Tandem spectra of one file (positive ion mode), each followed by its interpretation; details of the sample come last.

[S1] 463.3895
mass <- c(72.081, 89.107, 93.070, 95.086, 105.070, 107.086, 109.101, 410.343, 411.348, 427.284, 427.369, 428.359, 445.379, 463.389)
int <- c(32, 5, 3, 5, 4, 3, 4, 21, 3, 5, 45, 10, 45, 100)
Likely formula C28H50N2O3 ([M+H]+, ion C28H51N2O3+). Class: Steroids and steroid derivatives. Estimated probability 0.97. RT = 272 s.
Assigned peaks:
  72.081: C4H10N+
  89.107: C4H13N2+
  93.070: C7H9+
  95.086: C7H11+
  105.070: C8H9+
  107.086: C8H11+
  109.101: C8H13+
  410.343: C28H44NO+ (2 H2O + NH3 lost)
  427.369: C28H47N2O+ (2 H2O lost)
  445.379: C28H49N2O2+ (H2O lost)
  463.389: precursor

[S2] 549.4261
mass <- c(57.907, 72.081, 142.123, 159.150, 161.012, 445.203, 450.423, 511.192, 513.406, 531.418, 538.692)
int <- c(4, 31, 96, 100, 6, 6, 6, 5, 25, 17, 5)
Best ion formula, uncertain: C32H57N2O5+. Estimated probability 0.87. RT = 274 s.
Assigned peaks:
  72.081: C4H10N+
  142.123: C8H16NO+
  159.150: C8H19N2O+
  513.406: C32H53N2O3+ (2 H2O lost)
  531.418: C32H55N2O4+ (H2O lost)

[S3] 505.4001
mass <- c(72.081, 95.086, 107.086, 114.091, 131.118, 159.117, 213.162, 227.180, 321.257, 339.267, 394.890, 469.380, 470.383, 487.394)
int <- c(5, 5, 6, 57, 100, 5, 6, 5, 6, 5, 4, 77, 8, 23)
Likely formula C30H52N2O4 ([M+H]+, ion C30H53N2O4+). Class: Steroids and steroid derivatives. Estimated probability 0.91. RT = 308 s.
Candidates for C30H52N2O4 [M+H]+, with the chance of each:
  CC(=O)NCCCCNC(=O)CCC(C)C1CCC2C3CCC4CC(O)CCC4(C)C3CC(O)C12C (in silico), p=0.17
  CC(=O)NCCCCNC(=O)CCC(C)C1CCC2C3CC(O)C4CC(O)CCC4(C)C3CCC12C (in silico), p=0.03
  not listed, p=0.80
Assigned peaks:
  72.081: C4H10N+
  95.086: C7H11+
  107.086: C8H11+
  114.091: C6H12NO+
  131.118: C6H15N2O+
  159.117: C12H15+
  227.180: C17H23+
  469.380: C30H49N2O2+ (2 H2O lost)

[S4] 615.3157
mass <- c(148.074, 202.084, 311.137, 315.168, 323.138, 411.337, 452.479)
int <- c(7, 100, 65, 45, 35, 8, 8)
Likely formula C33H44N4O6 ([M+Na]+, ion C33H44N4NaO6+). Class: Tetrapyrroles and derivatives. Estimated probability 0.90. RT = 311 s.
Candidates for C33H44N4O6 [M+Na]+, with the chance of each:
  C=CC1=C(C)C(Cc2[nH]c(CC3=C(CCC(=O)O)C(C)C(=CC4NC(=O)C(C)C4CC)N3)c(CCC(=O)O)c2C)NC1=O, p=0.14
  not listed, p=0.86
Assigned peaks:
  148.074: C7H11NNaO+
  202.084: C10H13NNaO2+
  311.137: C16H20N2NaO3+
  315.168: C16H24N2NaO3+

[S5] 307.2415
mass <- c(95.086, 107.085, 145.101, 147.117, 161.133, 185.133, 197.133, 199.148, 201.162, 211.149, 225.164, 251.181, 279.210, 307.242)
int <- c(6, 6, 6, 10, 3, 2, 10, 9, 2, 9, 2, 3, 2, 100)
Composition C23H31+; not identified further. Possibly formed in the source. Estimated probability 0.93. RT = 330 s.
Assigned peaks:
  95.086: C7H11+
  107.085: C8H11+
  145.101: C11H13+
  147.117: C11H15+
  161.133: C12H17+
  185.133: C14H17+
  197.133: C15H17+
  199.148: C15H19+
  211.149: C16H19+ (C7H12 lost)
  225.164: C17H21+ (C6H10 lost)
  279.210: C21H27+ (C2H4 lost)
  307.242: precursor

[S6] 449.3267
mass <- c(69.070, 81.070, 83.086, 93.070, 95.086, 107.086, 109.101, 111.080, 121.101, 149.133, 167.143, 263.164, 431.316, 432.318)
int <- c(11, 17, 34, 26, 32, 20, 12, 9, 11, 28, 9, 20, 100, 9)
Composition C27H45O5+; not identified further. Estimated probability 0.94. RT = 374 s.
Assigned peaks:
  69.070: C5H9+
  81.070: C6H9+
  83.086: C6H11+
  93.070: C7H9+
  95.086: C7H11+
  107.086: C8H11+
  109.101: C8H13+
  111.080: C7H11O+
  121.101: C9H13+
  149.133: C11H17+
  167.143: C11H19O+
  263.164: C16H23O3+
  431.316: C27H43O4+ (H2O lost)

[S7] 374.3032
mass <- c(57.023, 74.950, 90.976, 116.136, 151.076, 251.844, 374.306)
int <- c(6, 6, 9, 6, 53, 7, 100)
Composition C22H41NNaO2+; not identified further. This ion alone may not settle the call. Estimated probability 0.98. RT = 452 s.
Assigned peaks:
  151.076: C9H11O2+
  374.306: precursor

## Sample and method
Species: Rattus norvegicus
Instrument: Q Exactive
Preparation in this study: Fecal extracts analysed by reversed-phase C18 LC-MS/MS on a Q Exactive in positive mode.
Material: feces
Setting: chronic disruption of rhythms
Treatment: prebiotic diet
Dataset: ONR Primary - Rat - fecal
